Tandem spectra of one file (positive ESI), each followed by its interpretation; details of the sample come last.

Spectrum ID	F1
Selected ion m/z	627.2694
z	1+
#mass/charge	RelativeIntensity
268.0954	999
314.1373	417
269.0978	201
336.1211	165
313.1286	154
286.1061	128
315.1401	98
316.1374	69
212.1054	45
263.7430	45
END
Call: Ion formula C36H39N2O8+; adduct and structure open. Likely class: Coumarins and derivatives. (p = 0.99). Elutes at 354 s.
Assigned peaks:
m/z 336.1211 C20H18NO4+
m/z 316.1374 C14H22NO7+
m/z 314.1373 C18H20NO4+
m/z 313.1286 C15H21O7+
m/z 286.1061 C16H16NO4+
m/z 268.0954 C16H14NO3+
Structure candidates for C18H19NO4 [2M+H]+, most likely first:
Coumarin 314, CCOC(=O)c1cc2cc3c4c(c2oc1=O)CCCN4CCC3 (30%)
something else (70%)

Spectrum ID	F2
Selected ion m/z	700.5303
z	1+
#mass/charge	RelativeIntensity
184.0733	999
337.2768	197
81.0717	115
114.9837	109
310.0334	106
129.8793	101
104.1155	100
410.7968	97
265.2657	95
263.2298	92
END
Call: Precursor ion composition C39H75NO7P+; no structure assigned. Elutes at 371 s.
Assigned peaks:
m/z 337.2768 C24H35N+•

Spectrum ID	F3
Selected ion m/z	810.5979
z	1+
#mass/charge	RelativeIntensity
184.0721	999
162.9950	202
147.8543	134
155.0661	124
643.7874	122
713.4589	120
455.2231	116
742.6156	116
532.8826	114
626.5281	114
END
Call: Lipid: PC 38:4 (C46H84NO8P, [M+H]+). Elutes at 437 s.

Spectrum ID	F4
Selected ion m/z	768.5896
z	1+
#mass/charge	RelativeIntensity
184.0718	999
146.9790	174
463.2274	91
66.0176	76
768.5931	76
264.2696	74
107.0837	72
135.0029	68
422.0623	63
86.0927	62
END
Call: Ion formula C44H83NO7P+; adduct and structure open. Likely class: Glycerophospholipids. (p = 0.99). Elutes at 440 s.
Assigned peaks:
m/z 768.5931 C44H83NO7P+ precursor
m/z 264.2696 C18H34N+

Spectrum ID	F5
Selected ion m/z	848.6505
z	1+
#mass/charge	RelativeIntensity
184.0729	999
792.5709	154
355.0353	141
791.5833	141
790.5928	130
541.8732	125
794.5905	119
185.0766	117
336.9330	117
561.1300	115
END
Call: ether phosphatidylcholine; PC O-42:6; C50H90NO7P; [M+H]+. Only the total of carbons and double bonds is known. Elutes at 497 s.
Assigned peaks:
m/z 791.5833 C46H82NO7P+•

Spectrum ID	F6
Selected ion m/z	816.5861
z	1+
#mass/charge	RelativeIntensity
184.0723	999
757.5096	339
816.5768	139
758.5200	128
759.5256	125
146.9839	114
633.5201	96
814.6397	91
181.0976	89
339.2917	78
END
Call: Ion formula C46H84NNaO7P+; adduct and structure open. Likely class: Glycerophospholipids. Another ion of the same compound would help confirm this. (p = 0.93). Elutes at 500 s.
Assigned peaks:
m/z 759.5256 C43H77NaO7P+ loss of C3H7N
m/z 758.5200 C43H76NaO7P+•
m/z 757.5096 C43H75NaO7P+ loss of C3H9N
m/z 146.9839 C4H4O4P+

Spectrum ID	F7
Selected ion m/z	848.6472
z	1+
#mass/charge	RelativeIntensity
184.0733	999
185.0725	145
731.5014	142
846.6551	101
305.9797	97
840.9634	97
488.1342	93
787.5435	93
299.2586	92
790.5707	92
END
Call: Lipid: PC O-42:6 (C50H90NO7P, [M+H]+). Elutes at 530 s.
Assigned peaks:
m/z 790.5707 C46H81NO7P+ loss of C4H10
m/z 299.2586 C18H35O3+

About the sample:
Acquired on: maXis
Study design: Cross-sectional and some longitudinal sputum samples from adult patients were profiled by untargeted LC-MS/MS to relate sputum metabolome to disease severity and microbiome. Samples were extracted with ethyl acetate/methanol and with ethanol.
Run type: pooled QC
Method: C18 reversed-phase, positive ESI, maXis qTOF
Data set: Cross Sectional CF Sputum Samples
Tags: cystic fibrosis, sputum
